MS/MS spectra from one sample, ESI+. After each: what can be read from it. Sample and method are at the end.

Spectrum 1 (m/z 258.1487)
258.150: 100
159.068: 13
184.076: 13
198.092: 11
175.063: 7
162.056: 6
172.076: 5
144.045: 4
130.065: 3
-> Best formula C16H19NO2 as [M+H]+; not identified further. tR 8.5 min.
Peak assignments: 258.150 = C16H20NO2+ precursor | 198.092 = C13H12NO+ (C3H8O lost) | 184.076 = C12H10NO+ (C4H10O lost) | 175.063 = C10H9NO2+• | 172.076 = C11H10NO+ (C5H10O lost) | 162.056 = C9H8NO2+ (C7H12 lost) | 159.068 = C10H9NO+• | 144.045 = C9H6NO+ | 130.065 = C9H8N+

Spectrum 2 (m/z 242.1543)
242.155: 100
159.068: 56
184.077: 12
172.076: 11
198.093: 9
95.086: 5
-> Ion formula C16H20NO+; adduct and structure open. tR 8.5 min.
Peak assignments: 242.155 = C16H20NO+ precursor | 198.093 = C13H12NO+ (C3H8 lost) | 184.077 = C12H10NO+ (C4H10 lost) | 172.076 = C11H10NO+ (C5H10 lost) | 159.068 = C10H9NO+• | 95.086 = C7H11+

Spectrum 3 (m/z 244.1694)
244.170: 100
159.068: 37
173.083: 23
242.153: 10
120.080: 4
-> Likely formula C16H21NO ([M+H]+, ion C16H22NO+). tR 8.7 min.
Peak assignments: 244.170 = C16H22NO+ precursor | 173.083 = C11H11NO+• | 159.068 = C10H9NO+• | 120.080 = C8H10N+
Structure candidates for C16H21NO [M+H]+, most likely first: HHQ, CCCCCCCc1cc(=O)c2ccccc2[nH]1, p=40% | 2-(5-methylhexyl)-1H-quinolin-4-one, CC(C)CCCCc1cc(=O)c2ccccc2[nH]1, p=7% | 2-hexyl-3-methyl-1H-quinolin-4-one, CCCCCCc1[nH]c2ccccc2c(=O)c1C (in silico), p=5% | other, p=48%

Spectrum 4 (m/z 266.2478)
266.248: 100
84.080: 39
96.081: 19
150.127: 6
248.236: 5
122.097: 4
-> Ion formula C17H32NO+; adduct and structure open. tR 8.8 min.
Peak assignments: 266.248 = C17H32NO+ precursor | 150.127 = C10H16N+ | 122.097 = C8H12N+ | 96.081 = C6H10N+ | 84.080 = C5H10N+

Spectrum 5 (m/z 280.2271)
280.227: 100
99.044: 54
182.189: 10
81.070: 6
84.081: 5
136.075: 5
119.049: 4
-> Ion formula C17H30NO2+; adduct and structure open. tR 8.9 min.
Peak assignments: 280.227 = C17H30NO2+ precursor | 136.075 = C8H10NO+ | 119.049 = C8H7O+ | 99.044 = C5H7O2+ | 84.081 = C5H10N+ | 81.070 = C6H9+

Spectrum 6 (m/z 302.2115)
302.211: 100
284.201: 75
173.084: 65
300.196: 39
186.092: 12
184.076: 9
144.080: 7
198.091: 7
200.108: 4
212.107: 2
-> Likely formula C19H27NO2 ([M+H]+, ion C19H28NO2+). tR 9.3 min.
Peak assignments: 302.211 = C19H28NO2+ precursor | 284.201 = C19H26NO+ (H2O lost) | 200.108 = C13H14NO+ | 186.092 = C12H12NO+ | 173.084 = C11H11NO+• | 144.080 = C10H10N+
Structure candidates for C19H27NO2 [M+H]+, most likely first: CCCCCCCCCc1c(C)c(O)c2ccccc2[n+]1[O-], p=26% | Cc1c(CCCCCCCCCO)[nH]c2ccccc2c1=O (in silico), p=4% | other, p=70%

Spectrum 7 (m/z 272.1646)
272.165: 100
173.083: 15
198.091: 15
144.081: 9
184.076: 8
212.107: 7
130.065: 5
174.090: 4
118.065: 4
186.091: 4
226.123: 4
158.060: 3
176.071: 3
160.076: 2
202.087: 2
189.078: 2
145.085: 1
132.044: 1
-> Putatively HMHQ-N-oxide:db (C17H21NO2, [M+H]+): CCCCC=CCc1c(C)c(O)c2ccccc2[n+]1[O-]. tR 9.3 min.
Peak assignments: 272.165 = C17H22NO2+ precursor | 226.123 = C15H16NO+ (C2H6O lost) | 212.107 = C14H14NO+ (C3H8O lost) | 202.087 = C12H12NO2+ (C5H10 lost) | 198.091 = C13H12NO+ (C4H10O lost) | 189.078 = C11H11NO2+• | 186.091 = C12H12NO+ (C5H10O lost) | 184.076 = C12H10NO+ (C5H12O lost) | 176.071 = C10H10NO2+ (C7H12 lost) | 173.083 = C11H11NO+• | 160.076 = C10H10NO+ | 158.060 = C10H8NO+ | 144.081 = C10H10N+ | 132.044 = C8H6NO+ | 130.065 = C9H8N+ | 118.065 = C8H8N+

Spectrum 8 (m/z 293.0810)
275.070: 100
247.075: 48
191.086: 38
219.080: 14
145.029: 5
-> Ion formula C18H13O4+; adduct and structure open. tR 9.4 min.
Peak assignments: 275.070 = C18H11O3+ (H2O lost) | 247.075 = C17H11O2+ (CH2O2 lost) | 219.080 = C16H11O+ (C2H2O3 lost) | 191.086 = C15H11+ | 145.029 = C9H5O2+

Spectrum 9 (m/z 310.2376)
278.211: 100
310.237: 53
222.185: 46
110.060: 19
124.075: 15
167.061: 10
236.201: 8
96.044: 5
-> Ion formula C18H32NO3+; adduct and structure open. tR 9.5 min.
Peak assignments: 310.237 = C18H32NO3+ precursor | 278.211 = C17H28NO2+ (CH4O lost) | 236.201 = C15H26NO+ (C3H6O2 lost) | 222.185 = C14H24NO+ (C4H8O2 lost) | 124.075 = C7H10NO+ | 110.060 = C6H8NO+ | 96.044 = C5H6NO+

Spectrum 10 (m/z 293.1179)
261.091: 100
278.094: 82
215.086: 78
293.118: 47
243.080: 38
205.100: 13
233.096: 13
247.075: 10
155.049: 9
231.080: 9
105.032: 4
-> Likely formula C19H16O3 ([M+H]+, ion C19H17O3+). Class: Benzene and substituted derivatives. tR 9.6 min.
Peak assignments: 293.118 = C19H17O3+ precursor | 278.094 = C18H14O3+• | 261.091 = C18H13O2+ (CH4O lost) | 247.075 = C17H11O2+ (C2H6O lost) | 243.080 = C18H11O+ (CH6O2 lost) | 233.096 = C17H13O+ (C2H4O2 lost) | 231.080 = C17H11O+ (C2H6O2 lost) | 215.086 = C17H11+ (C2H6O3 lost) | 155.049 = C11H7O+

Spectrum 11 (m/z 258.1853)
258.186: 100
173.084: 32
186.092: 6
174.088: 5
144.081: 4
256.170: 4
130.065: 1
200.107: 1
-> Putatively HMHQ (C17H23NO, [M+H]+): n1c(CCCCCCC)c(C)c(O)c2ccccc12. tR 9.8 min.
Peak assignments: 258.186 = C17H24NO+ precursor | 200.107 = C13H14NO+ (C4H10 lost) | 186.092 = C12H12NO+ (C5H12 lost) | 173.084 = C11H11NO+• | 144.081 = C10H10N+ | 130.065 = C9H8N+

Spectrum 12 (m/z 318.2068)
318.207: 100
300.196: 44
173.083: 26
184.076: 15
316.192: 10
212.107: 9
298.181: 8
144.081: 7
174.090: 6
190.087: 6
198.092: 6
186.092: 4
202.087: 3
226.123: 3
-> Formula only (level 4): ion C19H28NO3+; adduct uncertain. tR 9.8 min.
Peak assignments: 318.207 = C19H28NO3+ precursor | 300.196 = C19H26NO2+ (H2O lost) | 202.087 = C12H12NO2+ | 190.087 = C11H12NO2+ | 186.092 = C12H12NO+ | 173.083 = C11H11NO+• | 144.081 = C10H10N+

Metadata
Organism: Burkholderia thailandensis
Instrument: impact II
Preparation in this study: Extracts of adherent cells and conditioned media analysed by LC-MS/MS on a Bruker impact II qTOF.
Strain: E264
Material: bacterial culture extract
Title: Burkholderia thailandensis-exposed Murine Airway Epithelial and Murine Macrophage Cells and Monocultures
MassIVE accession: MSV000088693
